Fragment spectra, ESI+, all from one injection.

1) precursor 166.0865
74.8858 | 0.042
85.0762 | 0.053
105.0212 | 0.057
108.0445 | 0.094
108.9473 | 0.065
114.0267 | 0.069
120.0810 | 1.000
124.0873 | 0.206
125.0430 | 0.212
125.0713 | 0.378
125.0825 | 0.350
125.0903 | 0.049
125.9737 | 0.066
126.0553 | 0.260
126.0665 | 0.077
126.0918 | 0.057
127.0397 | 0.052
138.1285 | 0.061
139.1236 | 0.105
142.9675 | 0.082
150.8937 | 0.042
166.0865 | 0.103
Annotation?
Ion C9H12NO2+, likely [M+H]+ of C9H11NO2; structure open. Confidence 0.96. Elutes at 6.0 min.
Structure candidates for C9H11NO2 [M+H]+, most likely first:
- 35% Phenylalanine, NC(Cc1ccccc1)C(=O)O
- 7% phenyl-Alanine, CC(Nc1ccccc1)C(=O)O
- 58% other
Fragment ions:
- 166.0865 precursor
- 126.0553 C6H8NO2+ (loss of C3H4)
- 120.0810 C8H10N+ (loss of CH2O2)
- 108.0445 C6H6NO+ (loss of C3H6O)

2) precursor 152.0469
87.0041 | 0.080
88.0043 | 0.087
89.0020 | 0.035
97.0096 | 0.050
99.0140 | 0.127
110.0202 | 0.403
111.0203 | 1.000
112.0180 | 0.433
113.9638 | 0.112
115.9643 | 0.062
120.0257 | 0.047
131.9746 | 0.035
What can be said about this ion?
No annotation. Elutes at 6.1 min.

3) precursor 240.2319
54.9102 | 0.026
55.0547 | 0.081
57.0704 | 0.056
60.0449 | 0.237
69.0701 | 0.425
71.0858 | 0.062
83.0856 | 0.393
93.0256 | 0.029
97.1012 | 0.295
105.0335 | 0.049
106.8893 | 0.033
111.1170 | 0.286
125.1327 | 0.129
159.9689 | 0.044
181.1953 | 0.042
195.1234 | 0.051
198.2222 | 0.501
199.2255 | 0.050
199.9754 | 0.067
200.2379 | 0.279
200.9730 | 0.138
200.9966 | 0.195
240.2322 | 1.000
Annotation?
Ion formula C15H30NO+; adduct and structure open. Confidence 0.97. Elutes at 6.1 min.
Fragment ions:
- 240.2322 precursor
- 198.2222 C13H28N+ (loss of C2H2O)
- 181.1953 C13H25+ (loss of C2H5NO)
- 125.1327 C9H17+
- 111.1170 C8H15+
- 97.1012 C7H13+
- 83.0856 C6H11+
- 71.0858 C5H11+
- 69.0701 C5H9+
- 60.0449 C2H6NO+
- 57.0704 C4H9+
- 55.0547 C4H7+

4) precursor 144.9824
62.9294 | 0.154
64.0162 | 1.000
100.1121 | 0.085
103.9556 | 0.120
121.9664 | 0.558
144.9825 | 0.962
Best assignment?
Unassigned. Elutes at 6.1 min.

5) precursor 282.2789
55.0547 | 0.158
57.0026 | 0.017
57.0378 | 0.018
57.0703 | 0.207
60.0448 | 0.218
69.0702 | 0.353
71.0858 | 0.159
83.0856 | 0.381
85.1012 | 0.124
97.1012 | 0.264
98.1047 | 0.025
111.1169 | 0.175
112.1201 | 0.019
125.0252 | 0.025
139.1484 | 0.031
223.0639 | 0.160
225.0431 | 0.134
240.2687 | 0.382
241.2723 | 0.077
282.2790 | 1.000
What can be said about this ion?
Ion formula C18H36NO+; adduct and structure open. Confidence 1.00. Elutes at 6.2 min.
Structure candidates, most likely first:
- 44% N-[(E)-hexadec-2-enyl]acetamide, CCCCCCCCCCCCCC=CCNC(C)=O as [M+H]+
- 8% N-[(2S,3R)-3-hydroxyhexadecan-2-yl]acetamide, CCCCCCCCCCCCCC(O)C(C)NC(C)=O as [M+H-H2O]+
- 48% other
Fragment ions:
- 282.2790 precursor
- 240.2687 C16H34N+ (loss of C2H2O)
- 139.1484 C10H19+
- 111.1169 C8H15+
- 97.1012 C7H13+
- 85.1012 C6H13+
- 83.0856 C6H11+
- 71.0858 C5H11+
- 69.0702 C5H9+
- 60.0448 C2H6NO+
- 57.0703 C4H9+
- 55.0547 C4H7+

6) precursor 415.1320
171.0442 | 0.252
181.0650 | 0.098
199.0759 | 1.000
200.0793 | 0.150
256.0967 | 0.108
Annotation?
nafcillin, CCOc1ccc2ccccc2c1C(O)=NC1C(=O)N2C1SC(C)(C)C2C(=O)O; C21H22N2O5S, [M+H]+. No standard was run. Likely class: Carboxylic acids and derivatives. Confidence 0.96. Elutes at 6.2 min.
Structure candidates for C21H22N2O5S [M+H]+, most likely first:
- 96% nafcillin, CCOc1ccc2ccccc2c1C(O)=NC1C(=O)N2C1SC(C)(C)C2C(=O)O
- 4% other
Fragment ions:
- 256.0967 C15H14NO3+

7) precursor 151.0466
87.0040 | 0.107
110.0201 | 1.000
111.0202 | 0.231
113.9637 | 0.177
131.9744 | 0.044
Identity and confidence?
Not annotated. Elutes at 6.2 min.

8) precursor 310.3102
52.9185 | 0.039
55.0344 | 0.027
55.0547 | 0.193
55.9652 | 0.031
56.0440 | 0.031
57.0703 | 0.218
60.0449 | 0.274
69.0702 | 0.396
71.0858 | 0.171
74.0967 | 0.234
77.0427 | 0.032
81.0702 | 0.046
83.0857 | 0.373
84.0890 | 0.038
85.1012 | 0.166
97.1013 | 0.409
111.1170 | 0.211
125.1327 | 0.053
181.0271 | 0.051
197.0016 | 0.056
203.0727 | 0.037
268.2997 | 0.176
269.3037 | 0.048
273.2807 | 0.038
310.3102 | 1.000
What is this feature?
Ion formula C20H40NO+; adduct and structure open. Confidence 1.00. Elutes at 6.2 min.
Structure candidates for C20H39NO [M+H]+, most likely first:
- 30% N-[(Z)-octadec-9-enyl]acetamide, CCCCCCCCC=CCCCCCCCCNC(C)=O
- 70% other
Fragment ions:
- 310.3102 precursor
- 268.2997 C18H38N+ (loss of C2H2O)
- 125.1327 C9H17+
- 111.1170 C8H15+
- 97.1013 C7H13+
- 85.1012 C6H13+
- 83.0857 C6H11+
- 81.0702 C6H9+
- 74.0967 C4H12N+
- 71.0858 C5H11+
- 69.0702 C5H9+
- 60.0449 C2H6NO+
- 57.0703 C4H9+
- 55.0547 C4H7+

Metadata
Organism or sample type: Staphylococcus aureus
MS platform: Q Exactive
Study design: Exometabolomics of Staphylococcus aureus USA300 grown in two media, RPMI with 10% LB and cation-adjusted Mueller-Hinton broth, sampled over a time course.
Preparation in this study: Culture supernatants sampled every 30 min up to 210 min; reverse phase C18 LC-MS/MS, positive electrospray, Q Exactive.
Medium: RPMI + 10% LB
Method: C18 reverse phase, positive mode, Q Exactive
Material: culture supernatant
Time: 210 min
Project: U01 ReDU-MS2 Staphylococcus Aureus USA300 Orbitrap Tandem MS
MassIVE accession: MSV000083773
